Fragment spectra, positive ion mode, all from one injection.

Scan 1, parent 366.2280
50-100%:
157.123 [C9H17O2+], 285.185 [C19H25O2+], 331.191 [C20H27O4+], 349.165, 349.202 [C20H29O5+]
20-50%:
99.080 [C6H11O+], 115.076 [C6H11O2+], 303.196 [C19H27O3+], 313.180 [C20H25O3+], 331.154
Identity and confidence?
Ion C20H32NO5+, likely [M+NH4]+ of C20H28O5; structure open. tR 494 s.

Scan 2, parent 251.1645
50-100%:
251.165 [C15H23O3+ precursor]
20-50%:
175.112 [C12H15O+]
5-20%:
145.102 [C11H13+], 147.117 [C11H15+], 157.101 [C12H13+], 187.148 [C14H19+], 197.133 [C15H17+], 205.159 [C14H21O+], 215.144 [C15H19O+], 233.154 [C15H21O2+]
Which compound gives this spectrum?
Ion C15H23O3+, likely [M+H]+ of C15H22O3; structure open. tR 494 s.

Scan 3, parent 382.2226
50-100%:
125.096 [C8H13O+]
20-50%:
107.086 [C8H11+], 365.025
5-20%:
83.049 [C5H7O+], 178.099, 202.099, 220.110, 347.186 [C20H27O5+], 365.197 [C20H29O6+]
0-5%:
319.190 [C19H27O4+]
Identity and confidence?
Ion C20H32NO6+, likely [M+NH4]+ of C20H28O6; structure open. tR 500 s.

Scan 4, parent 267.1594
50-100%:
165.128 [C11H17O+], 249.149 [C15H21O3+], 267.159 [C15H23O4+ precursor]
20-50%:
103.039 [C4H7O3+], 193.086 [C11H13O3+]
5-20%:
95.049 [C6H7O+], 107.086 [C8H11+], 109.065 [C7H9O+], 147.117 [C11H15+], 207.138 [C13H19O2+]
Best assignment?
Composition C15H23O4+; not identified further. tR 508 s.

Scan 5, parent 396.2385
50-100%:
347.186 [C20H27O5+]
20-50%:
221.154 [C14H21O2+]
5-20%:
121.101 [C9H13+], 159.117 [C12H15+], 201.128 [C14H17O+], 205.123 [C13H17O2+], 229.123, 245.154 [C16H21O2+], 247.133 [C15H19O3+], 259.170 [C17H23O2+]
Best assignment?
Ion C21H34NO6+, likely [M+NH4]+ of C21H30O6; structure open. tR 509 s.

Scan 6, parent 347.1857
50-100%:
347.184 [C20H27O5+ precursor]
20-50%:
121.101 [C9H13+], 221.154 [C14H21O2+], 291.159 [C17H23O4+], 329.175 [C20H25O4+]
5-20%:
159.117 [C12H15+], 161.133 [C12H17+], 245.154 [C16H21O2+], 269.153 [C18H21O2+], 287.165 [C18H23O3+]
Which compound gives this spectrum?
Composition C20H27O5+; not identified further. tR 510 s.

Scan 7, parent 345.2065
50-100%:
165.091 [C10H13O2+], 345.206 [C21H29O4+ precursor]
20-50%:
236.136
5-20%:
105.070 [C8H9+], 121.101 [C9H13+], 123.080 [C8H11O+], 137.096 [C9H13O+], 161.096 [C11H13O+], 235.133 [C14H19O3+], 327.196 [C21H27O3+]
Identity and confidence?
Composition C21H29O4+; not identified further. tR 514 s.

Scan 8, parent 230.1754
50-100%:
141.091 [C8H13O2+], 213.149 [C12H21O3+]
20-50%:
99.081 [C6H11O+]
5-20%:
87.081 [C5H11O+], 97.065 [C6H9O+], 109.065 [C7H9O+], 111.081 [C7H11O+], 127.076 [C7H11O2+], 129.091 [C7H13O2+], 212.238
Annotation?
Ion C12H24NO3+, likely [M+NH4]+ of C12H20O3; structure open. tR 515 s.

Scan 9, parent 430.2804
50-100%:
85.029 [C4H5O2+], 221.117 [C13H17O3+], 395.243 [C22H35O6+]
20-50%:
219.087 [C9H15O6+]
5-20%:
83.049 [C5H7O+], 161.096 [C11H13O+], 175.112 [C12H15O+], 203.107 [C13H15O2+], 277.180, 413.254 [C22H37O7+]
Annotation?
Composition C22H40NO7+; not identified further. tR 516 s.

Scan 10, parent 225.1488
50-100%:
225.149 [C13H21O3+ precursor]
20-50%:
81.070 [C6H9+], 109.065 [C7H9O+], 137.060 [C8H9O2+]
5-20%:
121.065 [C8H9O+], 139.076 [C8H11O2+], 149.096 [C10H13O+], 165.128 [C11H17O+], 169.086 [C9H13O3+], 193.123 [C12H17O2+]
Identity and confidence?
Composition C13H21O3+; not identified further. tR 518 s.

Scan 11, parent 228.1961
50-100%:
95.086 [C7H11+], 130.159 [C8H20N+]
20-50%:
81.070 [C6H9+], 99.044 [C5H7O2+], 109.101 [C8H13+], 155.107 [C9H15O2+], 175.149 [C13H19+], 228.196 [C13H26NO2+ precursor]
5-20%:
119.086 [C9H11+], 193.159 [C13H21O+]
Best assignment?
Composition C13H26NO2+; not identified further. tR 519 s.

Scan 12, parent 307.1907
50-100%:
163.076 [C10H11O2+], 289.179 [C18H25O3+], 307.190 [C18H27O4+ precursor]
20-50%:
99.044 [C5H7O2+], 107.086 [C8H11+], 119.086 [C9H11+], 145.101 [C11H13+], 175.112 [C12H15O+], 203.143 [C14H19O+], 233.117 [C14H17O3+]
What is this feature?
Composition C18H27O4+; not identified further. tR 522 s.

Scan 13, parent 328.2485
50-100%:
158.118 [C8H16NO2+]
20-50%:
140.107 [C8H14NO+], 176.128 [C8H18NO3+], 328.249 [C18H34NO4+ precursor]
5-20%:
310.238 [C18H32NO3+]
0-5%:
81.070, 95.086, 99.081, 123.080 [C8H11O+], 141.091
Best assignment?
[M+H]+ of C18H33NO4; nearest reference C1CCCCC(C)OC(=O)CC(O)C(CC(C)C)NC(=O)CC1, or a close isomer. tR 526 s.

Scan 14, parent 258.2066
50-100%:
163.148 [C12H19+], 181.159 [C12H21O+], 199.169 [C12H23O2+]
20-50%:
81.070 [C6H9+], 83.086 [C6H11+], 97.101 [C7H13+], 198.185 [C12H24NO+], 226.180 [C13H24NO2+], 258.207 [C14H28NO3+ precursor]
5-20%:
95.086 [C7H11+]
Annotation?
Composition C14H28NO3+; not identified further. tR 530 s.

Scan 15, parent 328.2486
50-100%:
158.118 [C8H16NO2+]
20-50%:
140.107 [C8H14NO+], 176.128 [C8H18NO3+], 328.249 [C18H34NO4+ precursor]
5-20%:
95.086, 265.180, 310.238 [C18H32NO3+]
0-5%:
81.070, 99.080, 123.081 [C8H11O+]
Identity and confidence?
[M+H]+ of C18H33NO4; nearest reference CC(C)CC1NC(=O)CCCCCCCC(C)OC(=O)CC1O, or a close isomer. tR 532 s.

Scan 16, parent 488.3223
50-100%:
87.044 [C4H7O2+], 103.039 [C4H7O3+]
20-50%:
83.086 [C6H11+], 121.065 [C8H9O+], 131.070 [C6H11O3+], 135.081 [C9H11O+], 147.080 [C10H11O+], 197.117 [C11H17O3+], 223.133 [C13H19O3+], 329.160 [C16H25O7+]
Annotation?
Ion C25H46NO8+, likely [M+NH4]+ of C25H42O8; structure open. tR 544 s.

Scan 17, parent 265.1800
50-100%:
191.143 [C13H19O+], 233.154 [C15H21O2+]
20-50%:
145.101 [C11H13+], 187.148 [C14H19+], 265.181 [C16H25O3+ precursor]
5-20%:
131.086 [C10H11+], 135.080 [C9H11O+], 177.091 [C11H13O2+], 205.159 [C14H21O+], 247.169 [C16H23O2+]
Best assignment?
Ion C16H25O3+, likely [M+H]+ of C16H24O3; structure open. tR 546 s.

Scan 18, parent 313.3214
50-100%:
172.170 [C10H22NO+], 313.322 [C19H41N2O+ precursor]
20-50%:
142.159 [C9H20N+]
0-5%:
130.159, 184.170, 201.196
What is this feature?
Composition C19H41N2O+; not identified further. Likely class: Carboxylic acids and derivatives. tR 546 s.

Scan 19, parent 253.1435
50-100%:
151.076 [C9H11O2+], 165.128 [C11H17O+]
20-50%:
109.065 [C7H9O+], 193.123 [C12H17O2+], 197.081 [C10H13O4+], 221.118 [C13H17O3+], 253.143 [C14H21O4+ precursor]
5-20%:
121.065 [C8H9O+], 147.117 [C11H15+], 165.055 [C9H9O3+]
What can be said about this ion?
Composition C14H21O4+; not identified further. tR 546 s.

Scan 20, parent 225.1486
50-100%:
165.091 [C10H13O2+], 180.115 [C11H16O2+•], 225.149 [C13H21O3+ precursor]
20-50%:
179.107 [C11H15O2+], 193.123 [C12H17O2+]
5-20%:
105.070 [C8H9+], 107.086 [C8H11+], 133.101 [C10H13+], 137.096 [C9H13O+], 161.096 [C11H13O+]
Which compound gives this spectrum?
Composition C13H21O3+; not identified further. tR 546 s.

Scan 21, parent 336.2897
50-100%:
98.097 [C6H12N+], 116.107 [C6H14NO+], 336.290 [C21H38NO2+ precursor]
5-20%:
318.280 [C21H36NO+]
0-5%:
81.070, 261.221, 319.191
Annotation?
Ion C21H38NO2+, likely [M+H]+ of C21H37NO2; structure open. tR 549 s.

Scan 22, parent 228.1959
50-100%:
95.085 [C7H11+], 109.101 [C8H13+], 175.148 [C13H19+]
20-50%:
81.070 [C6H9+], 83.086 [C6H11+], 97.101 [C7H13+], 133.101 [C10H13+], 193.158 [C13H21O+]
5-20%:
93.070 [C7H9+], 119.085 [C9H11+]
Identity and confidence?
Composition C13H26NO2+; not identified further. Likely class: Fatty Acyls. tR 550 s.

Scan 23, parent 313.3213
50-100%:
172.170 [C10H22NO+], 313.322 [C19H41N2O+ precursor]
20-50%:
142.159 [C9H20N+]
0-5%:
130.159, 184.170, 211.124, 239.119
Best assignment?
Ion C19H41N2O+, likely [M+H]+ of C19H40N2O; structure open. Likely class: Carboxylic acids and derivatives. tR 551 s.
Chance of each structure for C19H40N2O [M+H]+: 0.10 CCCCCCCCNCCC(=O)NCCCCCCCC (in silico); 0.90 something else

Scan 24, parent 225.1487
50-100%:
165.091 [C10H13O2+], 180.115 [C11H16O2+•], 225.149 [C13H21O3+ precursor]
20-50%:
133.101 [C10H13+], 179.107 [C11H15O2+], 193.123 [C12H17O2+]
5-20%:
105.070 [C8H9+], 107.086 [C8H11+], 121.101 [C9H13+], 137.096 [C9H13O+]
Identity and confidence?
Composition C13H21O3+; not identified further. tR 553 s.

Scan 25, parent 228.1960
50-100%:
95.086 [C7H11+], 109.101 [C8H13+], 175.148 [C13H19+]
20-50%:
81.070 [C6H9+], 83.086 [C6H11+], 97.101 [C7H13+], 119.086 [C9H11+], 133.101 [C10H13+], 193.159 [C13H21O+]
5-20%:
228.197 [C13H26NO2+ precursor]
What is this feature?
Composition C13H26NO2+; not identified further. Likely class: Fatty Acyls. tR 557 s.

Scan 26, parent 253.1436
50-100%:
179.070 [C10H11O3+]
20-50%:
235.133 [C14H19O3+]
5-20%:
98.984, 119.049 [C8H7O+], 203.107 [C13H15O2+]
0-5%:
113.023 [C5H5O3+], 135.081, 151.076 [C9H11O2+], 175.112 [C12H15O+], 191.143 [C13H19O+]
What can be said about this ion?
Ion C14H21O4+, likely [M+H]+ of C14H20O4; structure open. tR 559 s.
Chance of each structure for C14H20O4 [M+H]+: 0.06 COC(=O)c1ccc(C(O)C2C(C)(C)C2(C)C)o1; 0.04 CCCCCC(O)C1=CC(=O)C(OC)=C(C)C1=O; 0.04 COC(=O)c1ccc(C2(O)CCCC(C)(C)C2)o1; 0.86 something else

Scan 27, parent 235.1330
50-100%:
179.070 [C10H11O3+]
5-20%:
113.023 [C5H5O3+], 119.049 [C8H7O+], 151.076 [C9H11O2+], 175.112 [C12H15O+], 203.107 [C13H15O2+], 217.123 [C14H17O2+], 235.133 [C14H19O3+ precursor]
0-5%:
147.117 [C11H15+], 217.158
Identity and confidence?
Composition C14H19O3+; not identified further. tR 559 s.

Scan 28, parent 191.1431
50-100%:
191.143 [C13H19O+ precursor]
20-50%:
97.065 [C6H9O+]
5-20%:
95.086 [C7H11+], 131.086 [C10H11+], 133.101 [C10H13+], 135.081 [C9H11O+]
0-5%:
107.086 [C8H11+], 121.065 [C8H9O+], 121.101 [C9H13+], 173.133 [C13H17+]
Annotation?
Composition C13H19O+; not identified further. tR 559 s.

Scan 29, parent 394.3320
50-100%:
394.332 [C24H44NO3+ precursor]
20-50%:
174.149 [C9H20NO2+]
5-20%:
98.097 [C6H12N+], 116.107 [C6H14NO+], 156.139 [C9H18NO+], 376.321 [C24H42NO2+]
0-5%:
81.070 [C6H9+], 88.076 [C4H10NO+], 112.112 [C7H14N+], 114.091 [C6H12NO+]
What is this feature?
Ion C24H44NO3+, likely [M+H]+ of C24H43NO3; structure open. tR 563 s.

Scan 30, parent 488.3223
50-100%:
87.044 [C4H7O2+], 103.039 [C4H7O3+], 117.055 [C5H9O3+]
20-50%:
121.065 [C8H9O+], 133.065 [C9H9O+], 135.080 [C9H11O+], 147.081 [C10H11O+], 175.112 [C12H15O+], 329.160 [C16H25O7+], 355.176
What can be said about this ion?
Ion C25H46NO8+, likely [M+NH4]+ of C25H42O8; structure open. tR 566 s.

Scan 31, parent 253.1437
50-100%:
179.107 [C11H15O2+]
5-20%:
137.060 [C8H9O2+], 221.118 [C13H17O3+], 253.144 [C14H21O4+ precursor]
0-5%:
95.049 [C6H7O+], 193.123
Which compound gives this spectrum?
Ion C14H21O4+, likely [M+H]+ of C14H20O4; structure open. tR 569 s.

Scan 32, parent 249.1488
50-100%:
193.086 [C11H13O3+], 249.149 [C15H21O3+ precursor]
20-50%:
147.081 [C10H11O+], 151.076 [C9H11O2+], 189.128 [C13H17O+]
5-20%:
105.070 [C8H9+], 123.081 [C8H11O+], 133.065 [C9H9O+], 165.091 [C10H13O2+], 217.159
What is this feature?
Composition C15H21O3+; not identified further. tR 570 s.

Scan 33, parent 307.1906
50-100%:
167.070 [C9H11O3+], 289.180 [C18H25O3+], 307.190 [C18H27O4+ precursor]
20-50%:
95.086 [C7H11+], 121.101 [C9H13+], 261.186 [C17H25O2+]
5-20%:
119.086 [C9H11+], 133.101 [C10H13+], 247.170 [C16H23O2+], 271.169 [C18H23O2+]
Annotation?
Composition C18H27O4+; not identified further. tR 574 s.

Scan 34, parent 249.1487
50-100%:
85.065 [C5H9O+]
20-50%:
135.080 [C9H11O+], 149.060 [C9H9O2+]
5-20%:
107.049 [C7H7O+], 175.112 [C12H15O+], 179.070 [C10H11O3+], 231.138 [C15H19O2+], 249.149 [C15H21O3+ precursor]
0-5%:
121.101, 147.080
Identity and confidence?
Composition C15H21O3+; not identified further. tR 580 s.

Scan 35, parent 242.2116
50-100%:
81.070 [C6H9+], 95.086 [C7H11+], 97.101 [C7H13+], 109.101 [C8H13+], 189.164 [C14H21+]
20-50%:
83.086 [C6H11+], 123.117 [C9H15+], 133.101 [C10H13+], 207.175 [C14H23O+], 242.212 [C14H28NO2+ precursor]
What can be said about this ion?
Composition C14H28NO2+; not identified further. tR 580 s.

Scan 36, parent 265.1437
50-100%:
107.049 [C7H7O+], 177.055 [C10H9O3+], 265.144 [C15H21O4+ precursor]
20-50%:
205.123 [C13H17O2+], 233.118 [C14H17O3+]
5-20%:
79.055 [C6H7+], 159.044, 159.117 [C12H15+], 187.112 [C13H15O+], 215.107 [C14H15O2+]
Annotation?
Composition C15H21O4+; not identified further. tR 585 s.

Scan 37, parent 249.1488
50-100%:
85.065 [C5H9O+], 149.060 [C9H9O2+]
20-50%:
249.149 [C15H21O3+ precursor]
5-20%:
121.029 [C7H5O2+], 175.112 [C12H15O+], 189.128 [C13H17O+], 217.123 [C14H17O2+]
0-5%:
135.081, 147.081, 161.096
Which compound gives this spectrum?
Composition C15H21O3+; not identified further. tR 586 s.

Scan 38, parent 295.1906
50-100%:
263.165 [C16H23O3+]
20-50%:
99.044 [C5H7O2+], 137.060 [C8H9O2+], 207.101 [C12H15O3+]
5-20%:
161.096 [C11H13O+], 165.091 [C10H13O2+], 193.123 [C12H17O2+], 203.144 [C14H19O+], 277.180 [C17H25O3+], 295.194 [C17H27O4+ precursor]
Identity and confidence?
Ion C17H27O4+, likely [M+H]+ of C17H26O4; structure open. tR 587 s.

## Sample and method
Source given for the study: Ocean Environmental Samples
Instrument: Q Exactive
Method: Q Exactive LC-MS
Project: 220420 PlumesBlooms EnvMetabOrbi
